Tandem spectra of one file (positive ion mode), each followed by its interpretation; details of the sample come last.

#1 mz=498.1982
81.0337 : 49 <C5H5O+>
109.0285 : 39
121.0647 : 40 <C8H9O+>
125.0598 : 48 <C7H9O2+>
137.0598 : 66 <C8H9O2+>
149.0598 : 32
151.0392 : 999 <C8H7O3+>
152.0424 : 88
155.0703 : 35
169.0496 : 169 <C8H9O4+>
177.0548 : 70 <C10H9O3+>
181.0497 : 798 <C9H9O4+>
182.0531 : 70
199.0600 : 69 <C9H11O5+>
295.0807 : 89 <C14H15O7+>
313.0911 : 67 <C14H17O8+>
325.0908 : 54 <C15H17O8+>
343.1027 : 56 <C15H19O9+>
What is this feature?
C23H32NO11+; most likely C23H28O11 as [M+NH4]+. No structure assigned. Confidence 0.99. Elutes at 2.1 min.

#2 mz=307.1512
59.0496 : 298 <C3H7O+>
71.0494 : 40 <C4H7O+>
81.0701 : 38 <C6H9+>
85.0285 : 33 <C4H5O2+>
93.0701 : 37 <C7H9+>
95.0492 : 52 <C6H7O+>
95.0856 : 41 <C7H11+>
99.0441 : 92 <C5H7O2+>
107.0856 : 49 <C8H11+>
109.0649 : 62 <C7H9O+>
119.0856 : 35 <C9H11+>
123.0805 : 58
125.0961 : 37
135.0803 : 44
137.0961 : 33 <C9H13O+>
141.0911 : 39 <C8H13O2+>
149.0962 : 54
151.0760 : 34 <C9H11O2+>
167.0684 : 48 <C7H12NaO3+>
249.1112 : 35
289.1418 : 43 <C15H22NaO4+>
307.1509 : 999 <C15H24NaO5+ (precursor)>
What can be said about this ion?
C15H24NaO5+; most likely C15H24O5 as [M+Na]+. No structure assigned. Confidence 0.96. Elutes at 2.2 min.

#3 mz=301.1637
81.0700 : 308 <C6H9+>
93.0699 : 421 <C7H9+>
95.0855 : 339 <C7H11+>
99.0440 : 878 <C5H7O2+>
101.0597 : 594 <C5H9O2+>
107.0855 : 387 <C8H11+>
121.1011 : 940
135.1167 : 394 <C10H15+>
139.1117 : 477 <C9H15O+>
145.1012 : 400 <C11H13+>
149.0961 : 362
163.1117 : 678 <C11H15O+>
165.0910 : 405 <C10H13O2+>
167.1067 : 560 <C10H15O2+>
183.1015 : 999 <C10H15O3+>
209.1172 : 617 <C12H17O3+>
227.1278 : 310 <C12H19O4+>
245.1381 : 658 <C12H21O5+>
249.1484 : 399
265.1431 : 403 <C15H21O4+>
267.1586 : 806
301.1636 : 454 <C15H25O6+ (precursor)>
Annotation?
Ion formula C15H25O6+; adduct and structure open. Confidence 0.93. Elutes at 2.2 min.

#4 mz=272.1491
71.0494 : 402 <C4H7O+>
81.0700 : 399 <C6H9+>
93.0699 : 295 <C7H9+>
95.0491 : 229 <C6H7O+>
95.0855 : 567 <C7H11+>
97.0648 : 308 <C6H9O+>
99.0441 : 647 <C5H7O2+>
101.0597 : 280 <C5H9O2+>
107.0855 : 278 <C8H11+>
109.0648 : 652 <C7H9O+>
123.0804 : 469
125.0597 : 339 <C7H9O2+>
125.0961 : 314
127.1116 : 241 <C8H15O+>
135.0441 : 233 <C8H7O2+>
149.0961 : 371
167.1067 : 317 <C10H15O2+>
191.1067 : 705 <C12H15O2+>
209.1173 : 332 <C12H17O3+>
219.1018 : 999 <C13H15O3+>
237.1122 : 910 <C13H17O4+>
255.1222 : 606 <C13H19O5+>
What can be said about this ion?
C13H22NO5+; most likely C13H18O5 as [M+NH4]+. No structure assigned. Confidence 0.94. Elutes at 2.3 min.

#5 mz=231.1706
71.0858 : 205 <C5H11+>
74.0603 : 274 <C3H8NO+>
85.0397 : 999 <C3H5N2O+>
87.0442 : 99
87.0554 : 293 <C3H7N2O+>
88.0758 : 139 <C4H10NO+>
99.0440 : 125 <C5H7O2+>
99.0804 : 195 <C6H11O+>
107.0855 : 209 <C8H11+>
114.1278 : 213 <C7H16N+>
125.0961 : 140
142.1227 : 493 <C8H16NO+>
143.1067 : 97 <C8H15O2+>
149.0963 : 229
151.0755 : 191
169.0860 : 216
171.1168 : 98
171.1380 : 101 <C10H19O2+>
173.0962 : 195
185.1292 : 108 <C9H17N2O2+>
213.1112 : 252
231.1708 : 787 <C11H23N2O3+ (precursor)>
Annotation?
C11H23N2O3+; most likely C11H22N2O3 as [M+H]+. No structure assigned. Confidence 0.91. Elutes at 2.3 min.

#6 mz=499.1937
81.0336 : 45 <C5H5O+>
85.0286 : 39
89.0598 : 32
99.0440 : 42 <C5H7O2+>
109.0651 : 41 <C7H9O+>
111.0439 : 32
125.0598 : 67 <C7H9O2+>
151.0390 : 999 <C8H7O3+>
152.0424 : 507
153.0438 : 57
153.0555 : 62 <C8H9O3+>
154.0578 : 35
169.0495 : 140 <C8H9O4+>
170.0531 : 73
185.0809 : 156 <C9H13O4+>
186.0843 : 86
233.0782 : 57 <C11H14NaO4+>
295.0812 : 31
296.0835 : 41
447.3482 : 36
499.1932 : 696 <C25H32NaO9+ (precursor)>
What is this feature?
C25H32NaO9+; most likely C25H32O9 as [M+Na]+. No structure assigned. Another ion of the same compound would help confirm this. Confidence 0.93. Elutes at 2.4 min.

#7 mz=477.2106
59.0495 : 120 <C3H7O+>
81.0701 : 116 <C6H9+>
85.0285 : 162 <C4H5O2+>
95.0493 : 103 <C6H7O+>
95.0855 : 102 <C7H11+>
97.0649 : 105 <C6H9O+>
99.0441 : 172 <C5H7O2+>
99.0805 : 287 <C6H11O+>
109.0651 : 126 <C7H9O+>
123.0807 : 125
125.0961 : 115
151.0391 : 203 <C8H7O3+>
211.0755 : 242 <C14H11O2+>
223.0755 : 250 <C15H11O2+>
233.0779 : 142
237.0910 : 377 <C16H13O2+>
251.1062 : 162 <C17H15O2+>
261.1265 : 145 <C19H17O+>
279.1374 : 999 <C19H19O2+>
280.1404 : 166
297.1479 : 790 <C19H21O3+>
298.1511 : 175
What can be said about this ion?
C25H33O9+; most likely C25H32O9 as [M+H]+. No structure assigned. Confidence 0.99. Elutes at 2.4 min.

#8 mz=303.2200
71.0494 : 447 <C4H7O+>
85.0649 : 285 <C5H9O+>
93.0699 : 602 <C7H9+>
95.0855 : 333 <C7H11+>
97.0648 : 892 <C6H9O+>
97.1012 : 275 <C7H13+>
99.0440 : 372 <C5H7O2+>
107.0855 : 374 <C8H11+>
113.0597 : 270 <C6H9O2+>
121.0648 : 478 <C8H9O+>
125.0598 : 585 <C7H9O2+>
125.0961 : 456
127.1118 : 519 <C8H15O+>
143.0704 : 382 <C7H11O3+>
151.1119 : 322 <C10H15O+>
155.1066 : 523 <C9H15O2+>
163.1118 : 960 <C11H15O+>
181.1223 : 988
249.1849 : 999 <C16H25O2+>
267.1953 : 863 <C16H27O3+>
269.1381 : 589
269.1742 : 319 <C15H25O4+>
What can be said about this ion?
C16H31O5+; most likely C16H30O5 as [M+H]+. No structure assigned. Confidence 0.93. Elutes at 2.4 min.

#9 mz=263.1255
81.0700 : 67 <C6H9+>
93.0699 : 46 <C7H9+>
107.0855 : 53 <C8H11+>
109.0648 : 45 <C7H9O+>
109.1012 : 72 <C8H13+>
111.0440 : 108 <C6H7O2+>
123.1167 : 47 <C9H15+>
124.1201 : 65
125.0961 : 66
145.1012 : 47 <C11H13+>
147.1168 : 52 <C11H15+>
163.1117 : 132 <C11H15O+>
173.0962 : 55 <C12H13O+>
181.1223 : 173 <C11H17O2+>
189.1122 : 137 <C9H17O4+>
191.1066 : 231 <C12H15O2+>
192.1102 : 46
209.1171 : 66 <C12H17O3+>
227.1276 : 368 <C12H19O4+>
228.1311 : 70
229.1072 : 48
263.1252 : 999 <C13H20NaO4+ (precursor)>
Which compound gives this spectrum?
Ion formula C13H20NaO4+; adduct and structure open. Another ion of the same compound would help confirm this. Confidence 0.97. Elutes at 2.4 min.

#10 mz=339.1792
81.0700 : 230 <C6H9+>
93.0699 : 334 <C7H9+>
95.0491 : 320 <C6H7O+>
95.0855 : 310 <C7H11+>
97.0648 : 290 <C6H9O+>
99.0440 : 481 <C5H7O2+>
107.0855 : 345 <C8H11+>
109.0648 : 462 <C7H9O+>
111.0804 : 434 <C7H11O+>
121.0647 : 230 <C8H9O+>
123.0804 : 342
125.0961 : 350
127.0753 : 261 <C7H11O2+>
135.0804 : 313
139.0753 : 304 <C8H11O2+>
149.0962 : 292
153.0910 : 310 <C9H13O2+>
165.0911 : 270 <C10H13O2+>
167.1066 : 262 <C10H15O2+>
303.1583 : 319 <C18H23O4+>
321.1689 : 352 <C18H25O5+>
339.1779 : 999 <C18H27O6+ (precursor)>
Annotation?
Ion formula C18H27O6+; adduct and structure open. Confidence 0.99. Elutes at 2.5 min.

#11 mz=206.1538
69.0338 : 26 <C4H5O+>
81.0700 : 25 <C6H9+>
93.0699 : 26 <C7H9+>
105.0698 : 39 <C8H9+>
107.0855 : 43 <C8H11+>
109.0647 : 32 <C7H9O+>
119.0855 : 45 <C9H11+>
121.0647 : 31 <C8H9O+>
121.1011 : 30
123.0804 : 35
131.0856 : 27 <C10H11+>
133.1011 : 28
145.1012 : 33 <C11H13+>
147.0804 : 31 <C10H11O+>
147.1167 : 58 <C11H15+>
149.0233 : 34
149.0961 : 99
150.0914 : 45 <C9H12NO+>
161.0961 : 27 <C11H13O+>
165.1273 : 32 <C11H17O+>
189.1273 : 46 <C13H17O+>
206.1540 : 999 <C13H20NO+ (precursor)>
What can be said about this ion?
Ion formula C13H20NO+; adduct and structure open. Confidence 0.95. Elutes at 2.5 min.

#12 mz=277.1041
59.0496 : 45 <C3H7O+>
81.0701 : 52 <C6H9+>
93.0700 : 61 <C7H9+>
95.0855 : 58 <C7H11+>
97.1012 : 44 <C7H13+>
99.0442 : 35 <C5H7O2+>
105.0699 : 37 <C8H9+>
107.0856 : 60 <C8H11+>
109.0648 : 38 <C7H9O+>
109.1012 : 67 <C8H13+>
119.0856 : 37 <C9H11+>
121.1011 : 43
123.0804 : 55
125.0598 : 71 <C7H9O2+>
125.0960 : 93
133.1012 : 59
137.0963 : 35 <C9H13O+>
143.1067 : 66 <C8H15O2+>
147.1169 : 32 <C11H15+>
149.0961 : 47
259.1707 : 33
277.1042 : 999 <C13H18NaO5+ (precursor)>
Which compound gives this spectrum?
C13H18NaO5+; most likely C13H18O5 as [M+Na]+. No structure assigned. Confidence 0.95. Elutes at 2.5 min.

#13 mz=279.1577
71.0494 : 130 <C4H7O+>
81.0700 : 132 <C6H9+>
93.0699 : 123 <C7H9+>
95.0491 : 101 <C6H7O+>
95.0855 : 115 <C7H11+>
99.0440 : 110 <C5H7O2+>
105.0699 : 101 <C8H9+>
107.0855 : 162 <C8H11+>
109.0648 : 259 <C7H9O+>
111.0804 : 122 <C7H11O+>
121.1011 : 107
123.0803 : 114
125.0961 : 127
133.1011 : 125
135.0804 : 127
145.1011 : 96 <C11H13+>
149.0962 : 124
163.1117 : 139 <C11H15O+>
175.1118 : 98 <C12H15O+>
243.1377 : 141 <C16H19O2+>
261.1483 : 232 <C16H21O3+>
279.1566 : 999 <C16H23O4+ (precursor)>
What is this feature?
C16H23O4+; most likely C16H22O4 as [M+H]+. No structure assigned. Confidence 0.93. Elutes at 2.5 min.

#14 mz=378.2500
55.0547 : 92 <C4H7+>
59.0496 : 999 <C3H7O+>
69.0701 : 39
71.0494 : 39
83.0492 : 88 <C5H7O+>
83.0856 : 113 <C6H11+>
93.0698 : 45 <C7H9+>
95.0491 : 34
95.0854 : 46 <C7H11+>
99.0440 : 55 <C5H7O2+>
101.0597 : 87 <C5H9O2+>
107.0854 : 56 <C8H11+>
109.0648 : 41 <C7H9O+>
111.0804 : 74 <C7H11O+>
123.0804 : 36
125.0960 : 82
129.0910 : 37
175.0964 : 50 <C8H15O4+>
213.1117 : 38
231.1222 : 61 <C11H19O5+>
343.2126 : 38
359.2075 : 41
Identity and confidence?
C18H36NO7+; most likely C18H32O7 as [M+NH4]+. No structure assigned. Confidence 0.97. Elutes at 2.6 min.

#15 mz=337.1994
71.0494 : 26 <C4H7O+>
81.0700 : 35 <C6H9+>
93.0698 : 39 <C7H9+>
95.0491 : 40 <C6H7O+>
95.0855 : 42 <C7H11+>
97.0648 : 31 <C6H9O+>
99.0440 : 54 <C5H7O2+>
107.0855 : 47 <C8H11+>
109.0647 : 52 <C7H9O+>
111.0804 : 28 <C7H11O+>
121.1011 : 28
123.0804 : 46
125.0596 : 29 <C7H9O2+>
125.0960 : 49
133.1012 : 29
135.0804 : 40
149.0962 : 30
151.0752 : 34 <C9H11O2+>
165.0910 : 28 <C10H13O2+>
301.1785 : 26 <C19H25O3+>
319.1896 : 39 <C19H27O4+>
337.1980 : 999 <C19H29O5+ (precursor)>
Which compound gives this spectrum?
Best ion formula, uncertain: C19H29O5+. Another ion of the same compound would help confirm this. Confidence 0.53. Elutes at 2.6 min.

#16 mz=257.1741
57.0339 : 65 <C3H5O+>
71.0494 : 59 <C4H7O+>
81.0700 : 148 <C6H9+>
85.0648 : 73 <C5H9O+>
93.0699 : 67 <C7H9+>
95.0855 : 158 <C7H11+>
97.0648 : 77 <C6H9O+>
99.0441 : 140 <C5H7O2+>
101.0597 : 90 <C5H9O2+>
107.0856 : 86 <C8H11+>
111.0804 : 69 <C7H11O+>
119.0855 : 61 <C9H11+>
121.1012 : 78
137.1324 : 67 <C10H17+>
147.1169 : 68 <C11H15+>
153.0910 : 60 <C9H13O2+>
167.1067 : 112 <C10H15O2+>
181.1223 : 999 <C11H17O2+>
201.1484 : 100 <C11H21O3+>
205.1224 : 66 <C13H17O2+>
223.1331 : 364 <C13H19O3+>
241.1434 : 400 <C13H21O4+>
What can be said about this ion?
Ion formula C14H25O4+; adduct and structure open. Another ion of the same compound would help confirm this. Confidence 0.92. Elutes at 2.7 min.

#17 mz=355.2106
81.0700 : 378 <C6H9+>
83.0856 : 744 <C6H11+>
93.0699 : 522 <C7H9+>
95.0491 : 414 <C6H7O+>
95.0855 : 608 <C7H11+>
97.1012 : 399 <C7H13+>
99.0440 : 638 <C5H7O2+>
107.0855 : 621 <C8H11+>
109.0648 : 619 <C7H9O+>
111.0804 : 635 <C7H11O+>
123.0803 : 592
125.0598 : 373 <C7H9O2+>
125.0961 : 999
135.0804 : 394
139.0754 : 537 <C8H11O2+>
149.0962 : 421
153.0911 : 563 <C9H13O2+>
175.0962 : 408 <C8H15O4+>
181.0859 : 509 <C10H13O3+>
209.1173 : 566 <C12H17O3+>
319.1891 : 348 <C19H27O4+>
355.2104 : 926 <C19H31O6+ (precursor)>
What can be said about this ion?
Ion formula C19H31O6+; adduct and structure open. Confidence 0.93. Elutes at 2.7 min.

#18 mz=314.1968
69.0337 : 91 <C4H5O+>
71.0494 : 102 <C4H7O+>
81.0699 : 87 <C6H9+>
95.0854 : 151 <C7H11+>
97.1011 : 136 <C7H13+>
105.0334 : 80 <C7H5O+>
107.0854 : 299 <C8H11+>
121.1011 : 119
123.0803 : 81
125.0596 : 220 <C7H9O2+>
125.0960 : 536
127.1116 : 168 <C8H15O+>
143.1066 : 99 <C8H15O2+>
149.0597 : 524 <C9H9O2+>
155.1066 : 99 <C9H15O2+>
163.1116 : 138 <C11H15O+>
181.1222 : 109 <C11H17O2+>
191.1064 : 129
209.1171 : 999 <C12H17O3+>
210.1205 : 191
277.1794 : 85
295.1894 : 144
Identity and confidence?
Ion formula C16H28NO5+; adduct and structure open. Another ion of the same compound would help confirm this. Confidence 0.94. Elutes at 2.8 min.

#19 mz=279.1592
81.0700 : 468 <C6H9+>
93.0699 : 326 <C7H9+>
95.0855 : 375 <C7H11+>
99.0804 : 295 <C6H11O+>
105.0699 : 282 <C8H9+>
107.0855 : 396 <C8H11+>
109.0648 : 426 <C7H9O+>
109.1012 : 265 <C8H13+>
111.0805 : 230 <C7H11O+>
119.0855 : 289 <C9H11+>
121.1011 : 231
123.0804 : 273
133.1011 : 277
135.0803 : 232
151.1118 : 345 <C10H15O+>
157.1013 : 295 <C12H13+>
175.1118 : 261 <C12H15O+>
219.1381 : 289 <C14H19O2+>
237.1484 : 699 <C14H21O3+>
261.1482 : 507 <C16H21O3+>
261.1844 : 304
279.1566 : 999 <C16H23O4+ (precursor)>
What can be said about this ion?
Ion formula C16H23O4+; adduct and structure open. Confidence 0.98. Elutes at 3.0 min.

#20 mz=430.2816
71.0494 : 454 <C4H7O+>
81.0700 : 571 <C6H9+>
93.0699 : 658 <C7H9+>
95.0855 : 516 <C7H11+>
99.0440 : 761 <C5H7O2+>
107.0855 : 856 <C8H11+>
109.0648 : 572 <C7H9O+>
109.1012 : 688 <C8H13+>
119.0856 : 464 <C9H11+>
121.1011 : 552
123.0803 : 749
125.0960 : 999
127.1117 : 703 <C8H15O+>
133.1011 : 459
149.0962 : 671
151.0755 : 485 <C9H11O2+>
155.1067 : 471 <C9H15O2+>
163.1117 : 501 <C11H15O+>
209.1172 : 509 <C12H17O3+>
213.1119 : 635 <C11H17O4+>
227.1278 : 446 <C12H19O4+>
377.2309 : 569 <C22H33O5+>
What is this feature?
C22H40NO7+; most likely C22H36O7 as [M+NH4]+. No structure assigned. Confidence 0.97. Elutes at 3.0 min.

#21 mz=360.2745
71.0494 : 643 <C4H7O+>
81.0700 : 759 <C6H9+>
93.0699 : 707 <C7H9+>
95.0855 : 999 <C7H11+>
99.0440 : 820 <C5H7O2+>
99.0804 : 550 <C6H11O+>
105.0699 : 460 <C8H9+>
107.0855 : 860 <C8H11+>
109.0647 : 529 <C7H9O+>
109.1012 : 563 <C8H13+>
119.0855 : 475 <C9H11+>
121.1011 : 505
123.0803 : 689
125.0961 : 921
127.0753 : 516 <C7H11O2+>
133.1012 : 551
147.1169 : 446 <C11H15+>
153.0910 : 454 <C9H13O2+>
155.1066 : 487 <C9H15O2+>
163.0754 : 462 <C10H11O2+>
261.1847 : 846 <C17H25O2+>
279.1950 : 652 <C17H27O3+>
Best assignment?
C19H38NO5+; most likely C19H34O5 as [M+NH4]+. No structure assigned. Confidence 0.96. Elutes at 3.1 min.

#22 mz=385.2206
67.0546 : 195 <C5H7+>
81.0700 : 218 <C6H9+>
83.0856 : 208 <C6H11+>
93.0698 : 232 <C7H9+>
95.0855 : 999 <C7H11+>
97.1011 : 314 <C7H13+>
99.0440 : 586 <C5H7O2+>
107.0854 : 348 <C8H11+>
109.0647 : 197 <C7H9O+>
109.1011 : 212 <C8H13+>
111.0803 : 214 <C7H11O+>
123.0804 : 238
125.0961 : 507
133.1011 : 194
149.0961 : 221
167.1067 : 195 <C10H15O2+>
189.1120 : 243 <C9H17O4+>
205.1223 : 272 <C13H17O2+>
223.1328 : 294 <C13H19O3+>
267.1587 : 331 <C15H23O4+>
275.1999 : 232 <C18H27O2+>
349.2014 : 232 <C20H29O5+>
Identity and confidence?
Ion formula C20H33O7+; adduct and structure open. Another ion of the same compound would help confirm this. Confidence 0.95. Elutes at 3.1 min.

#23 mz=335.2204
81.0700 : 91 <C6H9+>
85.0649 : 111 <C5H9O+>
93.0699 : 96 <C7H9+>
95.0492 : 61 <C6H7O+>
95.0854 : 123 <C7H11+>
97.0648 : 59 <C6H9O+>
99.0440 : 132 <C5H7O2+>
107.0854 : 97 <C8H11+>
109.0647 : 85 <C7H9O+>
109.1011 : 68 <C8H13+>
111.0804 : 67 <C7H11O+>
119.0855 : 70 <C9H11+>
121.1011 : 73
123.0804 : 87
125.0960 : 108
127.0753 : 69 <C7H11O2+>
133.1010 : 71
147.1169 : 66 <C11H15+>
149.0960 : 73
153.0910 : 60 <C9H13O2+>
317.2106 : 68 <C20H29O3+>
335.2194 : 999 <C20H31O4+ (precursor)>
Annotation?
Ion formula C20H31O4+; adduct and structure open. Confidence 1.00. Elutes at 3.1 min.

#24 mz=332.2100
67.0546 : 137 <C5H7+>
81.0700 : 411 <C6H9+>
85.0648 : 331 <C5H9O+>
93.0698 : 158 <C7H9+>
95.0855 : 232 <C7H11+>
97.0648 : 90 <C6H9O+>
97.1012 : 163 <C7H13+>
99.0440 : 143 <C5H7O2+>
99.0804 : 104 <C6H11O+>
107.0854 : 167 <C8H11+>
109.0648 : 349 <C7H9O+>
109.1012 : 137 <C8H13+>
121.1011 : 143
123.0804 : 100
125.0961 : 329
127.0753 : 932 <C7H11O2+>
135.0804 : 103
149.0598 : 699 <C9H9O2+>
159.1167 : 92 <C12H15+>
171.1018 : 193 <C9H15O3+>
189.1121 : 999 <C9H17O4+>
190.1154 : 110
Best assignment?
C16H30NO6+; most likely C16H26O6 as [M+NH4]+. No structure assigned. Confidence 0.90. Elutes at 3.1 min.

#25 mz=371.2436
55.0547 : 407 <C4H7+>
67.0545 : 616 <C5H7+>
81.0700 : 723 <C6H9+>
85.0648 : 426 <C5H9O+>
93.0698 : 578 <C7H9+>
95.0855 : 725 <C7H11+>
97.1011 : 551 <C7H13+>
99.0440 : 656 <C5H7O2+>
99.0804 : 517 <C6H11O+>
107.0854 : 695 <C8H11+>
109.1012 : 999 <C8H13+>
111.0803 : 442 <C7H11O+>
121.1011 : 461
123.0803 : 586
125.0960 : 926
127.1117 : 489 <C8H15O+>
133.1010 : 409
147.1167 : 432 <C11H15+>
155.1066 : 608 <C9H15O2+>
165.1274 : 440 <C11H17O+>
167.1066 : 473 <C10H15O2+>
183.1018 : 469 <C10H15O3+>
Best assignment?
Ion formula C20H35O6+; adduct and structure open. Another ion of the same compound would help confirm this. Confidence 0.95. Elutes at 3.1 min.

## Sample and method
Species: Homo sapiens
MS platform: Q Exactive
Study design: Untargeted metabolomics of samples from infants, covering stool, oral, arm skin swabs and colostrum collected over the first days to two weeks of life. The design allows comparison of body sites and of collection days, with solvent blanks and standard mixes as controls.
Material: oral cavity swab
Time: day 3
Method: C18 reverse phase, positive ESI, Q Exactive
Extract: ethanol-water (9:1)
Tags: SEED, untargeted metabolomics, fecal
MassIVE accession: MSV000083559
